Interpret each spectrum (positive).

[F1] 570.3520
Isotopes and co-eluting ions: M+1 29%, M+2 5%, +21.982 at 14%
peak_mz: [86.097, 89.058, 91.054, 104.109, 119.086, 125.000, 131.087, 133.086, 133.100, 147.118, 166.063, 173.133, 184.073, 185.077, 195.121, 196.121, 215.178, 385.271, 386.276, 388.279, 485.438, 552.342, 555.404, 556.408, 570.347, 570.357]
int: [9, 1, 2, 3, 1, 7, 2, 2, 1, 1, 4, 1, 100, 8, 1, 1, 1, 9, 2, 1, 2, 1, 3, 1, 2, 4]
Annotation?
Composition C30H53NO7P+; not identified further. Observed at 8.7 min. Collision energy 15.
Annotated peaks: 570.357: C30H53NO7P+ (precursor); 385.271: C18H42O6P+; 184.073: C5H15NO4P+; 125.000: C2H6O4P+; 86.097: C5H12N+

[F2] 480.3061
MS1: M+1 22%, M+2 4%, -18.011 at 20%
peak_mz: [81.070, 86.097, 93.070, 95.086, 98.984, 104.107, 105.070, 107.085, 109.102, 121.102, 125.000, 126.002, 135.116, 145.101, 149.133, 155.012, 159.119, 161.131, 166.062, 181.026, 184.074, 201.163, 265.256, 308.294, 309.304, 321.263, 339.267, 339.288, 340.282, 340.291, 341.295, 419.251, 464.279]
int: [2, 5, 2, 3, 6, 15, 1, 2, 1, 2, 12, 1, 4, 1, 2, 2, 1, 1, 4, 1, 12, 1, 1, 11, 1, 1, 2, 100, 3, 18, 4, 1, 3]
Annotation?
Composition C23H47NO7P+; not identified further. Observed at 9.1 min. Collision energy 15.
Annotated peaks: 339.288: C21H39O3+; 308.294: C20H38NO+; 184.074: C5H15NO4P+; 166.062: C5H13NO3P+; 125.000: C2H6O4P+; 104.107: C5H14NO+; 98.984: H4O4P+; 86.097: C5H12N+

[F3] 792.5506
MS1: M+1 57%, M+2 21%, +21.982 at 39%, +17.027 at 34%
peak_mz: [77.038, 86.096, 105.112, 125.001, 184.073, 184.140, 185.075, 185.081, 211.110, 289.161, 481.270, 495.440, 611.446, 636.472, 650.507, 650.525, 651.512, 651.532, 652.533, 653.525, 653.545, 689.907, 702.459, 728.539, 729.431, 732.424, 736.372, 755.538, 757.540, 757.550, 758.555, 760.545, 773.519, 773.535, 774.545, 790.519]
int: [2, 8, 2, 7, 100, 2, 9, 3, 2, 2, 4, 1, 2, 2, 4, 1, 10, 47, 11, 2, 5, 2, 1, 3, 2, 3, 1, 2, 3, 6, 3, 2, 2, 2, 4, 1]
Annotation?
Composition C45H79NO8P+; not identified further. Class: Glycerophospholipids. Observed at 11.0 min. Collision energy 15.
Annotated peaks: 774.545: C45H77NO7P+; 651.512: C39H72O5P+; 184.073: C5H15NO4P+; 86.096: C5H12N+

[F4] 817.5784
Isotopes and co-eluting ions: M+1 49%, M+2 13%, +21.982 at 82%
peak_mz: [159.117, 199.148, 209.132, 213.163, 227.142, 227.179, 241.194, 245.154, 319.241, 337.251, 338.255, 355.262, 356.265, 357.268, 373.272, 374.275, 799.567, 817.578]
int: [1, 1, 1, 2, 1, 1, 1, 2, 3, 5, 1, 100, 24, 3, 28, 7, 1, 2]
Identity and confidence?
Composition C48H81O10+; not identified further. Observed at 7.6 min. Collision energy 15.
Ranked candidates for C24H40O5 [2M+H]+: cholic acid, CC(CCC(=O)O)C1CCC2C3C(O)CC4CC(O)CCC4(C)C3CC(O)C12C (0.30); not listed (0.70)
Annotated peaks: 817.578: C48H81O10+ (precursor); 373.272: C24H37O3+; 355.262: C24H35O2+; 337.251: C24H33O+

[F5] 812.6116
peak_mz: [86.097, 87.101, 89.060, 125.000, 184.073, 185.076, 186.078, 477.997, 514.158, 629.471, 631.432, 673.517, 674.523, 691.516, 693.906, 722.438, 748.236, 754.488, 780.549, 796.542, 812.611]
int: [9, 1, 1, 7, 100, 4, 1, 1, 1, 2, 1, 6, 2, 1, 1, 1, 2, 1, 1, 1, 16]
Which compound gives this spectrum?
Lipid PC 38:3 (C46H86NO8P, [M+H]+); chains and positions are not fixed. Observed at 10.4 min. Collision energy 15.
Annotated peaks: 812.611: C46H87NO8P+ (precursor); 673.517: C38H74O7P+; 184.073: C5H15NO4P+; 125.000: C2H6O4P+; 86.097: C5H12N+

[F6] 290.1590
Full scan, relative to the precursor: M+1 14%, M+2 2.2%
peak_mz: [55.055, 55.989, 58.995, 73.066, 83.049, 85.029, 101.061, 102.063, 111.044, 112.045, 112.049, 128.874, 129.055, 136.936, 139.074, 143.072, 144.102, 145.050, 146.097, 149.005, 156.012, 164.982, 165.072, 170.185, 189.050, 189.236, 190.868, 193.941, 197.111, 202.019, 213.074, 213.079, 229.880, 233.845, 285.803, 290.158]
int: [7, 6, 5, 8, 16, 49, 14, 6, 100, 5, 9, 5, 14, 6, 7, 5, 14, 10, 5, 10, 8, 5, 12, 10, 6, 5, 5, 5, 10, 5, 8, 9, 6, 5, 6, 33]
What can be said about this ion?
CAR 6:1;O2, C13H23NO6, [M+H]+; acylcarnitine by its class-specific fragments. Observed at 1.9 min. Collision energy 15.
Annotated peaks: 290.158: C13H24NO6+ (precursor); 146.097: C10H12N+; 145.050: C6H9O4+; 144.102: C7H14NO2+; 129.055: C6H9O3+; 111.044: C6H7O2+; 85.029: C4H5O2+; 83.049: C5H7O+; 55.055: C4H7+

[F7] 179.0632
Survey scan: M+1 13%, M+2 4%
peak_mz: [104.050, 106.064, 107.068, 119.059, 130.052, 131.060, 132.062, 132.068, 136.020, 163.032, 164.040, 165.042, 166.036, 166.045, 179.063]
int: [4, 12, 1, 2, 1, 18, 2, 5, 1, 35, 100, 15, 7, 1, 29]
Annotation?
Best ion formula, uncertain: C9H11N2S+. Observed at 2.5 min. Collision energy 15.
Ranked candidates for C9H10N2S [M+H]+: 6-methyl-2-methylsulfanyl-1H-benzimidazole, CSc1nc2ccc(C)cc2[nH]1 (0.10); not listed (0.90)
Annotated peaks: 179.063: C9H11N2S+ (precursor); 164.040: C8H8N2S+•; 163.032: C8H7N2S+; 131.060: C8H7N2+; 106.064: C7H8N+

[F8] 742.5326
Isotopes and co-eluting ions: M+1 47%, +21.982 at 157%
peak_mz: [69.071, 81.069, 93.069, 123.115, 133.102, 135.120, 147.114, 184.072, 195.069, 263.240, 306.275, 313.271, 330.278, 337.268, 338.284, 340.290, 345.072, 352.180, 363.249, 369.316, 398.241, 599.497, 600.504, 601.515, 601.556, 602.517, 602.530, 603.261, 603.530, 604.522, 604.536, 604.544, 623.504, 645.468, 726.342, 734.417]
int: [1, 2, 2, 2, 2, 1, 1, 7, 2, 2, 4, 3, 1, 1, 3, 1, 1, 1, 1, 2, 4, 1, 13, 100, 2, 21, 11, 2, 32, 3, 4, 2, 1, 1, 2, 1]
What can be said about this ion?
Precursor ion composition C41H77NO8P+; no structure assigned. Observed at 7.9 min. Collision energy 15.

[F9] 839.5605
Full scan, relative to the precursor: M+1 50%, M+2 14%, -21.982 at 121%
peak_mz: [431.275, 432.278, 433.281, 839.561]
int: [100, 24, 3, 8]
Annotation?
Composition C48H80NaO10+; not identified further. Observed at 7.6 min. Collision energy 15.

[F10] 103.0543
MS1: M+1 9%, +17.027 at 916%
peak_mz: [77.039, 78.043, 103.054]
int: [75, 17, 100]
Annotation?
Composition C8H7+; not identified further. Observed at 2.0 min. Collision energy 15.
Annotated peaks: 103.054: C8H7+ (precursor); 77.039: C6H5+

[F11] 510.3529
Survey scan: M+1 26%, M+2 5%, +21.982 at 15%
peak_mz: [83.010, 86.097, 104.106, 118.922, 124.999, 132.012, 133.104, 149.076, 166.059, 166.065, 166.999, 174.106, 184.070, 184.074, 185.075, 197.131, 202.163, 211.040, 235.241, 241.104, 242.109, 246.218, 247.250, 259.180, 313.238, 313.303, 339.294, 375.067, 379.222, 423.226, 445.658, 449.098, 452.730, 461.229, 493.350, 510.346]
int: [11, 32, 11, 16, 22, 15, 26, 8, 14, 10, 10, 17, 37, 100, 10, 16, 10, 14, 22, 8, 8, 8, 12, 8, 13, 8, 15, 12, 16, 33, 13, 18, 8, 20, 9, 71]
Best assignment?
lysophosphatidylcholine; LPC 17:0; C25H52NO7P; [M+H]+. Observed at 9.3 min. Collision energy 15.
Annotated peaks: 313.238: C18H33O4+; 235.241: C17H31+; 197.131: C8H22O3P+; 184.074: C5H15NO4P+; 166.065: C12H8N+; 124.999: C2H6O4P+; 86.097: C5H12N+

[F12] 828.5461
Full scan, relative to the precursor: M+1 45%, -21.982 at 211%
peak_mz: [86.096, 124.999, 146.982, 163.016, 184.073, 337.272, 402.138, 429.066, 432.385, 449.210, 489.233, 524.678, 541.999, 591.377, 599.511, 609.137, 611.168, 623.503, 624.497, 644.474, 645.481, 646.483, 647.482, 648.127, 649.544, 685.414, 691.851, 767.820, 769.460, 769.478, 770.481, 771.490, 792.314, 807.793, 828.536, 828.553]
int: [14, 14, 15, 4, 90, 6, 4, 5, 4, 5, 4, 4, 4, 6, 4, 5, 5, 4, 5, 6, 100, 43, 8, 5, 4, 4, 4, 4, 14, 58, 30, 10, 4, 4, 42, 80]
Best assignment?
Composition C46H80NNaO8P+; not identified further. Observed at 12.4 min. Collision energy 15.
Annotated peaks: 828.553: C46H80NNaO8P+ (precursor); 771.490: C43H73NaO8P+; 769.478: C43H71NaO8P+; 591.377: C32H57NaO6P+; 146.982: C2H5NaO4P+; 86.096: C5H12N+

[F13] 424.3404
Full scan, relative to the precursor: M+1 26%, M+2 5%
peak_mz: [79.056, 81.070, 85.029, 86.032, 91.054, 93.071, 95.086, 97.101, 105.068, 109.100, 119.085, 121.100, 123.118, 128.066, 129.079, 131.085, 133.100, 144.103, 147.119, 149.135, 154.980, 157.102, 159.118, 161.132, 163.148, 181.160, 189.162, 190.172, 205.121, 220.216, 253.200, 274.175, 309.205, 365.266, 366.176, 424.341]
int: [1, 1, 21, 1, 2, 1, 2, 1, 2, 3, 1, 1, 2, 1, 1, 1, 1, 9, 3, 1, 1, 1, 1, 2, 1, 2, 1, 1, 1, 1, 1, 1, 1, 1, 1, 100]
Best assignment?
Fragments are those of a acylcarnitine. Mass fits CAR 18:2, C25H45NO4, as [M+H]+. Double-bond position and branching are not determined. Observed at 8.2 min. Collision energy 15.
Annotated peaks: 424.341: C25H46NO4+ (precursor); 309.205: C18H29O4+; 163.148: C12H19+; 161.132: C12H17+; 157.102: C12H13+; 144.103: C7H14NO2+; 131.085: C10H11+; 119.085: C9H11+; 97.101: C7H13+; 95.086: C7H11+; 93.071: C7H9+; 91.054: C7H7+; 85.029: C4H5O2+; 81.070: C6H9+

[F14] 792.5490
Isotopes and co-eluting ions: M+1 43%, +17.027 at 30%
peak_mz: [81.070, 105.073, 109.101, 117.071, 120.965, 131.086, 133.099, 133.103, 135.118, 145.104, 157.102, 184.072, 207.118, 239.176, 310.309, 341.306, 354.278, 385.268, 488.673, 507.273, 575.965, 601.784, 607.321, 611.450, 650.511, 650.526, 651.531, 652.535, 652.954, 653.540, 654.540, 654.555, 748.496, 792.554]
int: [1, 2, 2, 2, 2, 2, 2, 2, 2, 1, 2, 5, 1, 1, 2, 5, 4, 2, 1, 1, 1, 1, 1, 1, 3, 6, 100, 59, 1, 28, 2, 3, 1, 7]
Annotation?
Level 3: PE 40:6 | C45H78NO8P | [M+H]+. Observed at 7.9 min. Collision energy 15.
Annotated peaks: 792.554: C45H79NO8P+ (precursor); 650.526: C39H73NO4P+; 341.306: C21H41O3+

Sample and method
Mass spectrometer: Waters SYNAPT G2-S
